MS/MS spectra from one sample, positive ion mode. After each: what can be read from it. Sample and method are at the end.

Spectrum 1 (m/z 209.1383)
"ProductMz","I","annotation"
"87.044","2",""
"89.060","100","C4H9O2+"
"103.075","15","C5H11O2+"
"107.070","4",""
"133.086","34","C6H13O3+"
"151.096","12","C6H15O4+"
"209.137","4","C9H21O5+ (precursor)"
Call: Ion C9H21O5+, likely [M+H]+ of C9H20O5; structure open. Class: Organooxygen compounds. Estimated probability 0.98. It comes off at 61 s.
Possible structures for C9H20O5 [M+H]+ (probability): 2-[2-[2-(2-hydroxyethoxy)ethoxy]ethoxy]propan-1-ol, CC(CO)OCCOCCOCCO (in silico) 16%; COCCOCCOCCOCCO 6%; none of these 78%

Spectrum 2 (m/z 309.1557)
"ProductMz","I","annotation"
"81.045","3","C4H5N2+"
"86.097","9","C5H12N+"
"111.082","1",""
"122.071","20","C6H8N3+"
"148.087","2",""
"164.081","2",""
"165.114","13","C8H13N4+"
"193.110","2",""
"219.122","1",""
"221.104","2",""
"239.153","2",""
"267.146","5","C12H19N4O3+"
"279.145","56","C13H19N4O3+"
"291.145","4","C14H19N4O3+"
"309.156","100","C14H21N4O4+ (precursor)"
Call: Ion formula probably C14H21N4O4+. Estimated probability 0.85. It comes off at 48 s.

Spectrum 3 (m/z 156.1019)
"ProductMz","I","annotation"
"83.049","1",""
"84.045","4","C4H6NO+"
"86.060","25","C4H8NO+"
"86.097","1",""
"88.076","1",""
"93.070","2",""
"96.081","1","C6H10N+"
"98.060","2",""
"110.096","21","C7H12N+"
"114.091","1","C6H12NO+"
"115.095","2",""
"138.091","37","C8H12NO+"
"139.075","1","C8H11O2+"
"156.102","100","C8H14NO2+ (precursor)"
Call: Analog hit: 5-aminolevulinic acid | NCC(=O)CCC(=O)O | [M+H-H2O]+ | delta +42.0470 | +C3H6. Ion formula C8H14NO2+. The formula is firmer than the structure. It comes off at 68 s.

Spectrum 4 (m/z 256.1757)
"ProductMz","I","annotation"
"89.060","100","C4H9O2+"
"112.051","2",""
"133.086","64","C6H13O3+"
"151.097","5","C6H15O4+"
"177.112","8","C8H17O4+"
"195.122","4","C8H19O5+"
"239.149","67","C10H23O6+"
Call: [M+NH4]+ of C10H22O6: pentaethylene glycol, OCCOCCOCCOCCOCCO. Class: Organooxygen compounds. Estimated probability 0.91. It comes off at 55 s.
Possible structures for C10H22O6 [M+NH4]+ (probability): pentaethylene glycol, OCCOCCOCCOCCOCCO 91%; none of these 9%

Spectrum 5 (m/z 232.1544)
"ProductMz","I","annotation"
"85.029","100","C4H5O2+"
"144.102","3",""
"173.081","21","C8H13O4+"
"232.154","49","C11H22NO4+ (precursor)"
Call: The ion is C11H22NO4+. Estimated probability 1.00. It comes off at 51 s.

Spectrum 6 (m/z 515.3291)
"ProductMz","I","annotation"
"86.097","22","C5H12N+"
"96.103","3",""
"110.043","2",""
"112.087","3","C5H10N3+"
"116.071","3","C5H10NO2+"
"133.946","2",""
"141.102","2","C7H13N2O+"
"155.118","6","C8H15N2O+"
"156.113","7","C7H14N3O+"
"158.092","6","C6H12N3O2+"
"175.119","23","C6H15N4O2+"
"183.113","9","C9H15N2O2+"
"198.919","3",""
"200.139","26","C9H18N3O2+"
"228.134","8","C10H18N3O3+"
"271.176","6","C12H23N4O3+"
"322.397","3",""
"341.215","4","C11H29N6O6+"
"437.766","2",""
"498.304","8","C22H40N7O6+"
"515.330","100","C22H43N8O6+ (precursor)"
Call: Ion C22H43N8O6+, likely [M+H]+ of C22H42N8O6; structure open. Estimated probability 0.95. It comes off at 96 s.

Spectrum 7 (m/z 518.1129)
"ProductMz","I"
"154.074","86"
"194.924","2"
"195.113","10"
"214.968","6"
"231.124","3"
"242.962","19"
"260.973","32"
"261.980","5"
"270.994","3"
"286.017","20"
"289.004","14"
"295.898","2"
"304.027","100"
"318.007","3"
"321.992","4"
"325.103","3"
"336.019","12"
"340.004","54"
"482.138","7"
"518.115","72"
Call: No annotation. It comes off at 90 s.

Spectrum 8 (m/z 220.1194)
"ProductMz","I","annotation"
"136.062","100","C5H6N5+ protonated adenine"
"148.062","4","C6H6N5+"
"185.082","6","C10H9N4+"
"202.109","10","C10H12N5+"
"220.119","34","C10H14N5O+ (precursor)"
Call: [M+H]+ of C10H13N5O: Zeatin, CC(=CCNc1nc[nH]c2ncnc1-2)CO. Class: Imidazopyrimidines. Estimated probability 0.93. It comes off at 55 s.
Possible structures for C10H13N5O [M+H]+ (probability): Zeatin, CC(=CCNc1nc[nH]c2ncnc1-2)CO 93%; none of these 7%

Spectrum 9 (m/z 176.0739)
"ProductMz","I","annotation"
"81.070","5","C6H9+"
"90.948","12",""
"90.972","4",""
"95.086","3",""
"98.096","100","C6H12N+"
"104.951","4",""
"108.959","2",""
"116.107","8","C6H14NO+"
"123.080","5",""
"128.951","5",""
"130.069","7","C6H12NS+"
"134.961","11",""
"135.945","2",""
"141.091","15",""
"146.961","2",""
"152.972","3",""
"158.061","16",""
"176.074","53","C7H14NO2S+ (precursor)"
Call: The ion is C7H14NO2S+. Estimated probability 0.94. It comes off at 84 s.

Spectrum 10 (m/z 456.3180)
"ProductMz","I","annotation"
"84.081","100","C5H10N+"
"86.096","16","C5H12N+"
"101.107","18","C5H13N2+"
"116.071","39","C5H10NO2+"
"129.102","60","C6H13N2O+"
"183.149","14","C10H19N2O+"
"185.165","5","C10H21N2O+"
"197.165","46","C11H21N2O+"
"200.176","5","C10H22N3O+"
"210.160","15","C11H20N3O+"
"211.144","4",""
"213.160","3",""
"228.171","11","C11H22N3O2+"
"229.155","32","C11H21N2O3+"
"306.218","8","C17H28N3O2+"
"313.260","14","C16H33N4O2+"
"323.244","27","C17H31N4O2+"
"324.228","6","C17H30N3O3+"
"341.255","50","C17H33N4O3+"
"456.318","42","C22H42N5O5+ (precursor)"
Call: Ion C22H42N5O5+, likely [M+H]+ of C22H41N5O5; structure open. Estimated probability 0.98. It comes off at 91 s.
Possible structures for C22H41N5O5 [M+H]+ (probability): CC(C)CC(NC(=O)C(NC(=O)C(N)CCCCN)C(C)C)C(=O)N1CCCC1C(=O)O (in silico) 9%; CCC(C)C(NC(=O)C(NC(=O)C(N)CCCCN)C(C)C)C(=O)N1CCCC1C(=O)O (in silico) 3%; none of these 88%

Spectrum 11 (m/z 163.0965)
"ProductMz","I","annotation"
"75.044","3",""
"89.060","70","C4H9O2+"
"89.964","3",""
"90.948","14",""
"105.935","7",""
"108.958","3",""
"118.943","3",""
"123.946","4",""
"133.028","3",""
"135.945","4",""
"136.953","2",""
"145.086","100","C7H13O3+"
"163.098","2","C7H15O4+ (precursor)"
Call: Ion C7H15O4+, likely [M+H]+ of C7H14O4; structure open. Estimated probability 0.94. It comes off at 80 s.
Possible structures for C7H14O4 [M+H]+ (probability): 1-butyrylglycerol, CCCC(=O)OCC(O)CO 38%; none of these 62%

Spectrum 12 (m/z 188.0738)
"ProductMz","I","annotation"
"99.026","2",""
"139.045","2",""
"140.053","10","C7H10NS+"
"152.053","4","C8H10NS+"
"170.063","100","C8H12NOS+"
"188.074","12","C8H14NO2S+ (precursor)"
Call: Ion C8H14NO2S+, likely [M+H]+ of C8H13NO2S; structure open. Class: Azoles. Estimated probability 0.99. It comes off at 46 s.

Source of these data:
Organism: Pseudomonas psychrophila
Mass spectrometer: Q Exactive
Study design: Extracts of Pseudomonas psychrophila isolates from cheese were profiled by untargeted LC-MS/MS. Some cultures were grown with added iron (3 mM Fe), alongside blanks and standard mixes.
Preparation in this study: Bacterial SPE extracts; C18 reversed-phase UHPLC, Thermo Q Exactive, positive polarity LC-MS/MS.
Dose: 3 mM
Treatment: 3 mM iron added
Method: C18 RP, positive, Q Exactive
Study: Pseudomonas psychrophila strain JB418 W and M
